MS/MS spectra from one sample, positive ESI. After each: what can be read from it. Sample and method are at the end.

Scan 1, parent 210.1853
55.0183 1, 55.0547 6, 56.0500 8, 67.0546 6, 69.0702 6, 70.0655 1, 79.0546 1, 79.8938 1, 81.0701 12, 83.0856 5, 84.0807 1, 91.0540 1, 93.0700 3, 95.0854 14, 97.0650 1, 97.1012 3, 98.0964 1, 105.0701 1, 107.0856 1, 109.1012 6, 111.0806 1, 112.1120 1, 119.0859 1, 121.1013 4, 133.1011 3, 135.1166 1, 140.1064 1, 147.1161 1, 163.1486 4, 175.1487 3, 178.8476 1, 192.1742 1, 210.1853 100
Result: Composition C13H24NO+; not identified further. Estimated probability 0.99. Retention time: 220 s.
Candidates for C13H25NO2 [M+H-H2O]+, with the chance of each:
- 13-aminotridec-8-enoic acid, NCCCCC=CCCCCCCC(=O)O (0.10)
- none of these (0.90)
Annotated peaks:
- 210.1853 C13H24NO+ precursor
- 192.1742 C13H22N+ (loss of H2O)
- 175.1487 C13H19+ (loss of H2O + NH3)
- 163.1486 C12H19+ (loss of CH5NO)
- 147.1161 C11H15+ (loss of C2H9NO)
- 140.1064 C8H14NO+ (loss of C5H10)
- 135.1166 C10H15+ (loss of C3H9NO)
- 133.1011 C10H13+ (loss of C3H11NO)
- 121.1013 C9H13+ (loss of C4H11NO)
- 112.1120 C7H14N+ (loss of C6H10O)
- 111.0806 C7H11O+ (loss of C6H13N)
- 109.1012 C8H13+
- 107.0856 C8H11+
- 105.0701 C8H9+
- 98.0964 C6H12N+
- 97.1012 C7H13+
- 97.0650 C6H9O+
- 95.0854 C7H11+
- 93.0700 C7H9+
- 91.0540 C7H7+
- 84.0807 C5H10N+
- 83.0856 C6H11+
- 81.0701 C6H9+
- 79.0546 C6H7+
- 70.0655 C4H8N+
- 69.0702 C5H9+
- 67.0546 C5H7+
- 56.0500 C3H6N+
- 55.0547 C4H7+

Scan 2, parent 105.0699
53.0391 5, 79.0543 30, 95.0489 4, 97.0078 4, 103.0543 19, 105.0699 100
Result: Composition C8H9+; not identified further. Estimated probability 1.00. Retention time: 171 s.
Annotated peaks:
- 105.0699 C8H9+ precursor
- 79.0543 C6H7+ (loss of C2H2)
- 53.0391 C4H5+ (loss of C4H4)

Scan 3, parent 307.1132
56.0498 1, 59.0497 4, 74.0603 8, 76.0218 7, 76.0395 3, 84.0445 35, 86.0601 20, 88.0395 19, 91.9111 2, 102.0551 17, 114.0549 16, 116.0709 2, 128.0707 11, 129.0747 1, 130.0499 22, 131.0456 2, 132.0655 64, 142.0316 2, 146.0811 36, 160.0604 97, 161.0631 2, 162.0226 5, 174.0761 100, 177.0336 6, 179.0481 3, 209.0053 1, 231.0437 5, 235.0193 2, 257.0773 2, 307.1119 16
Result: Ion C11H19N2O8+, likely [M+H]+ of C11H18N2O8; structure open. Likely class: Carboxylic acids and derivatives. Estimated probability 0.97. Retention time: 25 s.
Candidates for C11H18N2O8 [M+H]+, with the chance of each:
- CC(C(=O)O)N(CCN(CC(=O)O)CC(=O)O)CC(=O)O (0.14)
- COC(=O)CN(CCN(CC(=O)O)CC(=O)O)CC(=O)O (in silico) (0.04)
- CC(CN(CC(=O)O)CC(=O)O)N(CC(=O)O)CC(=O)O (0.03)
- none of these (0.79)
Annotated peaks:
- 307.1119 C11H19N2O8+ precursor
- 174.0761 C7H12NO4+
- 160.0604 C6H10NO4+
- 146.0811 C6H12NO3+
- 132.0655 C5H10NO3+
- 130.0499 C5H8NO3+
- 128.0707 C6H10NO2+
- 114.0549 C5H8NO2+
- 102.0551 C4H8NO2+
- 88.0395 C3H6NO2+
- 86.0601 C4H8NO+
- 84.0445 C4H6NO+
- 74.0603 C3H8NO+

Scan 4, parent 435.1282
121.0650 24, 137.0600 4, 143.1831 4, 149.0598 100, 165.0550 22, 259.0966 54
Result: Composition C21H23O10+; not identified further. Estimated probability 1.00. Retention time: 219 s.
Annotated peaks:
- 259.0966 C15H15O4+
- 165.0550 C9H9O3+
- 149.0598 C9H9O2+
- 137.0600 C8H9O2+
- 121.0650 C8H9O+

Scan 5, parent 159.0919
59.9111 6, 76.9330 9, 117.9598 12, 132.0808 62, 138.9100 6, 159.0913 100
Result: Ion C10H11N2+, likely [M+H]+ of C10H10N2; structure open. Estimated probability 0.91. Retention time: 178 s.
Candidates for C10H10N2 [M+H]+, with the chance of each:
- 5,6,7,8-tetrahydroisoquinoline-5-carbonitrile, N#CC1CCCc2cnccc21 (0.11)
- 7-isocyano-5-methyl-6,7-dihydro-5H-cyclopenta[b]pyridine, [C-]#[N+]C1CC(C)c2cccnc21 (0.06)
- 2-cyclopropyl-2-pyridin-2-ylacetonitrile, N#CC(c1ccccn1)C1CC1 (0.06)
- none of these (0.77)
Annotated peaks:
- 159.0913 C10H11N2+ precursor
- 132.0808 C9H10N+ (loss of HCN)

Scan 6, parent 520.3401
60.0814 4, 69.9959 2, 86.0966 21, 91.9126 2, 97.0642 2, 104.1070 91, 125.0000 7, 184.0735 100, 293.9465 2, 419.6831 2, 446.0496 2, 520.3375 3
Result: LPC 18:2, C26H50NO7P, [M+H]+; lysophosphatidylcholine by its class-specific fragments. Retention time: 361 s.
Annotated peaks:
- 520.3375 C26H51NO7P+ precursor
- 184.0735 C5H15NO4P+
- 125.0000 C2H6O4P+
- 104.1070 C5H14NO+
- 86.0966 C5H12N+
- 60.0814 C3H10N+

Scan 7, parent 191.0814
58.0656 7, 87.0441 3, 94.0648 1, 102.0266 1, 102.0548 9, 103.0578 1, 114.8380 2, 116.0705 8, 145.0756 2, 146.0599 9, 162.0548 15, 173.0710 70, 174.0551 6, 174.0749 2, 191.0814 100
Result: Composition C10H11N2O2+; not identified further. Estimated probability 0.99. Retention time: 32 s.
Annotated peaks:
- 191.0814 C10H11N2O2+ precursor
- 174.0551 C10H8NO2+ (loss of NH3)
- 173.0710 C10H9N2O+ (loss of H2O)
- 162.0548 C9H8NO2+ (loss of CH3N)
- 146.0599 C9H8NO+ (loss of CH3NO)
- 102.0548 C4H8NO2+ (loss of C6H3N)
- 87.0441 C4H7O2+

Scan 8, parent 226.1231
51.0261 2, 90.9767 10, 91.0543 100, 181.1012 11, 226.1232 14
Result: Composition C15H16NO+; not identified further. Estimated probability 1.00. Retention time: 303 s.
Annotated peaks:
- 226.1232 C15H16NO+ precursor
- 181.1012 C14H13+ (loss of CH3NO)
- 91.0543 C7H7+

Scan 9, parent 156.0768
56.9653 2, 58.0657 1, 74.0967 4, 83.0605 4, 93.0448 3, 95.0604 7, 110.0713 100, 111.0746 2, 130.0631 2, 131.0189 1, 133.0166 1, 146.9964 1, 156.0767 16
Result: [M+H]+ of C6H9N3O2: histidine, NC(Cc1c[nH]cn1)C(=O)O. Likely class: Carboxylic acids and derivatives. Estimated probability 0.91. Retention time: 20 s.
Candidates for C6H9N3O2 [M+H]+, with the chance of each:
- histidine, NC(Cc1c[nH]cn1)C(=O)O (0.91)
- none of these (0.09)
Annotated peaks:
- 156.0767 C6H10N3O2+ precursor
- 110.0713 C5H8N3+ histidine immonium
- 95.0604 C5H7N2+ (loss of CH3NO2)

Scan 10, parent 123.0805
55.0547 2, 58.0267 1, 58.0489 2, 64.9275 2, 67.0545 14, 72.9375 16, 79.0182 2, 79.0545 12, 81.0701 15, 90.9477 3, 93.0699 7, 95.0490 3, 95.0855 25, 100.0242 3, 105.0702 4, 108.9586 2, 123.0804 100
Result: Composition C8H11O+; not identified further. Estimated probability 1.00. Retention time: 180 s.
Annotated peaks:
- 123.0804 C8H11O+ precursor
- 105.0702 C8H9+ (loss of H2O)
- 95.0855 C7H11+ (loss of CO)
- 95.0490 C6H7O+ (loss of C2H4)
- 93.0699 C7H9+ (loss of CH2O)
- 81.0701 C6H9+ (loss of C2H2O)
- 79.0545 C6H7+ (loss of C2H4O)
- 79.0182 C5H3O+ (loss of C3H8)
- 67.0545 C5H7+ (loss of C3H4O)
- 55.0547 C4H7+ (loss of C4H4O)

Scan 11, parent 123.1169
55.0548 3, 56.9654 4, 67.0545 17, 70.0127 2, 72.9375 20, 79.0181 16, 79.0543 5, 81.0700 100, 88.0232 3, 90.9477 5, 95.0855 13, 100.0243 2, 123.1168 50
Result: Composition C9H15+; not identified further. Estimated probability 1.00. Retention time: 225 s.
Annotated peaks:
- 123.1168 C9H15+ precursor
- 95.0855 C7H11+ (loss of C2H4)
- 81.0700 C6H9+ (loss of C3H6)
- 79.0543 C6H7+ (loss of C3H8)
- 67.0545 C5H7+ (loss of C4H8)

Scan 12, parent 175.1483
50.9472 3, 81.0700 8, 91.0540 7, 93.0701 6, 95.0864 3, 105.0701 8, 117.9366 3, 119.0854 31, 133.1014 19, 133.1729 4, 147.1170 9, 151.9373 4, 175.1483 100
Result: Composition C13H19+; not identified further. Estimated probability 1.00. Retention time: 282 s.
Candidates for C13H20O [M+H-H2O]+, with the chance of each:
- 2,5,5-trimethyl-1,3,6,7-tetrahydronaphthalen-2-ol, CC1(O)CC=C2C(=CCCC2(C)C)C1 (0.12)
- CC1=CC2=CC(O)CC(C)(C)C2CC1 (in silico) (0.03)
- none of these (0.85)
Annotated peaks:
- 175.1483 C13H19+ precursor
- 147.1170 C11H15+ (loss of C2H4)
- 133.1014 C10H13+ (loss of C3H6)
- 119.0854 C9H11+ (loss of C4H8)
- 105.0701 C8H9+ (loss of C5H10)
- 95.0864 C7H11+ (loss of C6H8)
- 93.0701 C7H9+ (loss of C6H10)
- 91.0540 C7H7+ (loss of C6H12)
- 81.0700 C6H9+ (loss of C7H10)

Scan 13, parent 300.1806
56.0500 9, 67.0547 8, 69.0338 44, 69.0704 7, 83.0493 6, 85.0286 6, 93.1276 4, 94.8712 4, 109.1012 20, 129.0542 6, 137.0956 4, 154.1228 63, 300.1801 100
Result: Composition C15H26NO5+; not identified further. Estimated probability 1.00. Retention time: 181 s.
Annotated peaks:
- 300.1801 C15H26NO5+ precursor
- 154.1228 C9H16NO+
- 137.0956 C9H13O+
- 129.0542 C6H9O3+
- 109.1012 C8H13+
- 85.0286 C4H5O2+
- 83.0493 C5H7O+
- 69.0704 C5H9+
- 69.0338 C4H5O+
- 67.0547 C5H7+
- 56.0500 C3H6N+

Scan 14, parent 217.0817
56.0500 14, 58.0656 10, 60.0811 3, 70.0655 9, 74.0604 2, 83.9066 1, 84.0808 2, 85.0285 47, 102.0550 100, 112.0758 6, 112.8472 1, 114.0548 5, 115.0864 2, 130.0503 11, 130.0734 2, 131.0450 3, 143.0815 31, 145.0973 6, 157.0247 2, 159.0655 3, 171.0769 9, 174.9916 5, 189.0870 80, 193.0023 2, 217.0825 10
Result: Ion C8H13N2O5+, likely [M+H]+ of C8H12N2O5; structure open. Likely class: Carboxylic acids and derivatives. Estimated probability 0.71. Retention time: 25 s.
Candidates, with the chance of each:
- 2-[4-(carboxymethyl)-3-oxopiperazin-1-yl]acetic acid, O=C(O)CN1CCN(CC(=O)O)C(=O)C1 as [M+H]+ (0.23)
- Ethylenediaminetriacetic acid, O=C(O)CNCCN(CC(=O)O)CC(=O)O as [M+H-H2O]+ (0.13)
- none of these (0.64)
Annotated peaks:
- 217.0825 C8H13N2O5+ precursor
- 189.0870 C7H13N2O4+ (loss of CO)
- 171.0769 C7H11N2O3+ (loss of CH2O2)
- 145.0973 C6H13N2O2+ (loss of C2O3)
- 143.0815 C6H11N2O2+ (loss of C2H2O3)
- 130.0503 C5H8NO3+ (loss of C3H5NO2)
- 114.0548 C5H8NO2+
- 112.0758 C6H10NO+
- 102.0550 C4H8NO2+
- 85.0285 C4H5O2+
- 70.0655 C4H8N+
- 58.0656 C3H8N+
- 56.0500 C3H6N+

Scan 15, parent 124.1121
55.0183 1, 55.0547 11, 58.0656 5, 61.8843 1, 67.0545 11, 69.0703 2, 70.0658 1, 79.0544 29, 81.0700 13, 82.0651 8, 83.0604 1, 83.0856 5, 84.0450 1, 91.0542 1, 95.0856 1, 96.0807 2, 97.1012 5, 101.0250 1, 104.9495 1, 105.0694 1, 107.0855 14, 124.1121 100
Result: Composition C8H14N+; not identified further. Estimated probability 0.95. Retention time: 155 s.
Annotated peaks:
- 124.1121 C8H14N+ precursor
- 107.0855 C8H11+ (loss of NH3)
- 97.1012 C7H13+ (loss of HCN)
- 96.0807 C6H10N+ (loss of C2H4)
- 95.0856 C7H11+ (loss of CH3N)
- 83.0856 C6H11+ (loss of C2H3N)
- 82.0651 C5H8N+ (loss of C3H6)
- 81.0700 C6H9+ (loss of C2H5N)
- 79.0544 C6H7+ (loss of C2H7N)
- 69.0703 C5H9+ (loss of C3H5N)
- 67.0545 C5H7+ (loss of C3H7N)
- 58.0656 C3H8N+ (loss of C5H6)
- 55.0547 C4H7+ (loss of C4H7N)

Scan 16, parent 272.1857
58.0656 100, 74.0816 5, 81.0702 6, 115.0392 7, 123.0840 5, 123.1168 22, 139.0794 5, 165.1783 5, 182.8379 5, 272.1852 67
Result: Ion C14H26NO4+, likely [M+H]+ of C14H25NO4; structure open. Likely class: Fatty Acyls. Estimated probability 0.95. Retention time: 134 s.
Candidates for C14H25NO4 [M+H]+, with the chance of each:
- COC(=O)CCC(=O)OC1CC(C)(C)NC(C)(C)C1 (0.25)
- CC1(C)CC(OC(=O)CCCC(=O)O)CC(C)(C)N1 (0.23)
- CC(CC(=O)OC1CC(C)(C)NC(C)(C)C1)C(=O)O (0.04)
- none of these (0.48)
Annotated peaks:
- 272.1852 C14H26NO4+ precursor
- 123.1168 C9H15+
- 115.0392 C5H7O3+
- 81.0702 C6H9+
- 58.0656 C3H8N+

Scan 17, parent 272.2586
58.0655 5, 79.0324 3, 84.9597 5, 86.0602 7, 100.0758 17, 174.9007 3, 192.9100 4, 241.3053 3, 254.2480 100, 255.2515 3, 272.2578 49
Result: Ion C16H34NO2+, likely [M+H]+ of C16H33NO2; structure open. Estimated probability 0.80. Retention time: 307 s.
Candidates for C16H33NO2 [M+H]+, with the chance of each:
- CCCCCCCCCCCCN1CCOC(O)C1 (in silico) (0.11)
- none of these (0.89)
Annotated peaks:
- 272.2578 C16H34NO2+ precursor
- 254.2480 C16H32NO+ (loss of H2O)
- 100.0758 C5H10NO+
- 86.0602 C4H8NO+
- 58.0655 C3H8N+

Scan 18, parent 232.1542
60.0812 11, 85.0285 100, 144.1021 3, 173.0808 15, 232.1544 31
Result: Composition C11H22NO4+; not identified further. Likely class: Fatty Acyls. Estimated probability 1.00. Retention time: 36 s.
Annotated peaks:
- 232.1544 C11H22NO4+ precursor
- 173.0808 C8H13O4+ (loss of C3H9N)
- 85.0285 C4H5O2+
- 60.0812 C3H10N+

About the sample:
Organism or sample type: Mus musculus
MS platform: Q Exactive
Preparation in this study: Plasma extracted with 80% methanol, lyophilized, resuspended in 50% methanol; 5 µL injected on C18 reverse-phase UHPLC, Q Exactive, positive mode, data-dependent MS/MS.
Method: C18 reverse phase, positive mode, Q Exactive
Latitude and longitude as deposited: 40.10 N, 107.25 W
Setting: chronic disruption of rhythms
Social defeat: no (home cage control)
Material: blood plasma
Time: day 64
Strain: C57BL/6N
Treatment: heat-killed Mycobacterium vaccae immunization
Title: ONR Primary - plasma
Keywords: GNPS, sleep, metabolomics
